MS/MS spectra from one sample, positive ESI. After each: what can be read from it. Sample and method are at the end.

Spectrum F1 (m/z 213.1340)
70.0652 6 C4H8N+
81.0447 2
83.0598 19 C4H7N2+
84.0643 4
84.0781 4
86.0961 13 C5H12N+
93.0449 21 C5H5N2+
94.0470 2
95.0609 2
110.0705 100 C5H8N3+
111.0754 6
113.1063 2
115.0836 3
116.0691 7 C5H10NO2+ (loss of C4H7N3)
121.0381 5 C6H5N2O+ (loss of C3H12N2O)
130.0962 10 C5H12N3O+ (loss of C4H5NO)
152.1432 5
156.1105 3
158.0918 7 C6H12N3O2+ (loss of C3H5N)
175.1173 25 C6H15N4O2+ (loss of C3H2)
178.1338 4
185.0955 2
Interpretation: Likely formula C9H16N4O2 ([M+H]+, ion C9H17N4O2+). Likely class: Carboxylic acids and derivatives. Estimated probability 0.93. RT 20 s.
Chance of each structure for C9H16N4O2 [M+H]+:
3-aminopropyl (2S)-2-amino-3-(1H-imidazol-5-yl)propanoate, NCCCOC(=O)C(N)Cc1cnc[nH]1: 0.15
NC(Cc1cnc[nH]1)C(=O)NCCCO (in silico): 0.08
CC(O)CNC(=O)C(N)Cc1cnc[nH]1 (in silico): 0.03
not listed: 0.74

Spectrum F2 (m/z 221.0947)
61.0126 8
74.0610 2
82.0648 2
84.0441 9 C4H6NO+
86.0965 3
87.0261 6 C4H7S+
102.0548 17 C4H8NO2+
104.0524 59 C4H10NS+
106.0471 3
127.0854 10 C6H11N2O+ (loss of C2H6O2S)
130.0492 16
133.0308 100 C5H9O2S+ (loss of C3H8N2O)
134.0345 8
135.0262 3
150.0576 67 C5H12NO2S+ (loss of C3H5NO)
151.0618 4
173.0896 2
Interpretation: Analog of Met-C4:0 (CCCC(=O)NC(CCSC)C(=O)O); mass difference +0.9952, +N -CH. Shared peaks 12, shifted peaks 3. So [M+H]+ of C8H16N2O3S. The formula is firmer than the structure. RT 23 s.

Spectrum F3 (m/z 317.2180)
84.0810 100 C5H10N+
86.0943 13
101.1074 4 C5H13N2+
123.0932 4
129.1020 58
130.0495 7 C5H8NO3+
130.0967 9
132.1004 5 C6H14NO2+
134.0624 4
139.0861 5
141.1016 4 C7H13N2O+
142.1214 4
143.1188 11
147.0760 4 C5H11N2O3+
149.0581 5
151.0892 5
168.1103 5
169.0943 6
187.1082 5
187.1465 5
189.1217 6 C8H17N2O3+
204.1326 6 C8H18N3O3+
300.1894 5 C14H26N3O4+ (loss of NH3)
317.2192 24 C14H29N4O4+ (precursor)
Interpretation: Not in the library, but it fragments like H-Lys-Leu-OH (CC(C)CC(NC(=O)C(N)CCCCN)C(=O)O) offset by +57.0215 = +C2H3NO. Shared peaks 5, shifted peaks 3. Formula C14H28N4O4, [M+H]+. The scaffold is a hypothesis. RT 27 s.

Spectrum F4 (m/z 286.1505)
70.0656 62 C4H8N+
84.0441 8 C4H6NO+
84.0806 12 C5H10N+
98.0580 18
102.0561 8
110.0718 8
112.0858 63 C5H10N3+
113.0696 13 C5H9N2O+
115.0861 25 C5H11N2O+
129.1021 12
136.0738 13 C6H8N4+•
138.0938 9
139.0466 7
140.0802 23 C6H10N3O+
145.0950 6
153.1006 20 C8H13N2O+
154.0851 55 C8H12NO2+
155.0896 7
156.0745 11
157.1078 30 C6H13N4O+
165.1022 14 C9H13N2O+
171.1148 5
175.1209 6
178.0942 6
181.0958 96 C9H13N2O2+
182.0946 8
199.1074 92 C9H15N2O3+ (loss of C2H5N3O)
200.1112 6
201.0532 11
209.0919 21 C10H13N2O3+ (loss of CH7N3O)
227.1037 17
241.1289 58 C10H17N4O3+ (loss of CH3NO)
242.1295 6
258.1540 100 C10H20N5O3+ (loss of CO)
259.1557 7
286.1486 25 C11H20N5O4+ (precursor)
Interpretation: Composition C11H20N5O4+; not identified further. Likely class: Carboxylic acids and derivatives. Estimated probability 0.97. RT 30 s.
Chance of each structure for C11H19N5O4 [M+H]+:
cyclo(L-arginyl-glutamyl), N=C(N)NCCCC1NC(=O)C(CCC(=O)O)NC1=O: 0.26
not listed: 0.74

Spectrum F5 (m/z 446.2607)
84.0808 11 C5H10N+
129.1013 100
130.1051 7
132.1014 6 C6H14NO2+
139.0868 3
155.1174 7 C8H15N2O+
157.0974 2
182.1291 6
184.1071 13 C8H14N3O2+
198.1239 3
199.1063 6 C9H15N2O3+
200.1389 3
203.1388 6 C9H19N2O3+
209.0912 27 C10H13N2O3+
210.0937 4
210.1232 3
218.1490 2
226.1180 35 C10H16N3O3+
227.1030 9 C10H15N2O4+
228.1332 17 C10H18N3O3+
229.1373 2
244.1281 30 C10H18N3O4+
245.1302 4
253.1164 2
279.1446 3
280.1283 5
287.1714 3
297.1557 17
298.1422 5
315.1654 25 C13H23N4O5+
316.1692 3
331.2331 7 C15H31N4O4+
333.1750 2
341.2185 3
446.2603 21 C19H36N5O7+ (precursor)
Interpretation: Likely formula C19H35N5O7 ([M+H]+, ion C19H36N5O7+). Estimated probability 1.00. RT 30 s.
Chance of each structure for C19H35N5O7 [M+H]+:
CC(C)CC(NC(=O)C(C)NC(=O)C(CCCCN)NC(=O)C(N)CC(=O)O)C(=O)O (in silico): 0.12
CCC(C)C(NC(=O)C(C)NC(=O)C(CCCCN)NC(=O)C(N)CC(=O)O)C(=O)O (in silico): 0.04
not listed: 0.84

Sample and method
Sample origin: Homo sapiens
Acquired on: maXis
Preparation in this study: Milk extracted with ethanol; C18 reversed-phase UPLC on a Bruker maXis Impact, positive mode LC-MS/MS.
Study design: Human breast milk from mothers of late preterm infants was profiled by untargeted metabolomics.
Material: breast milk
Clinical group: healthy
Extract: ethanol
Method: C18 RP-UPLC, positive mode, Bruker maXis Impact
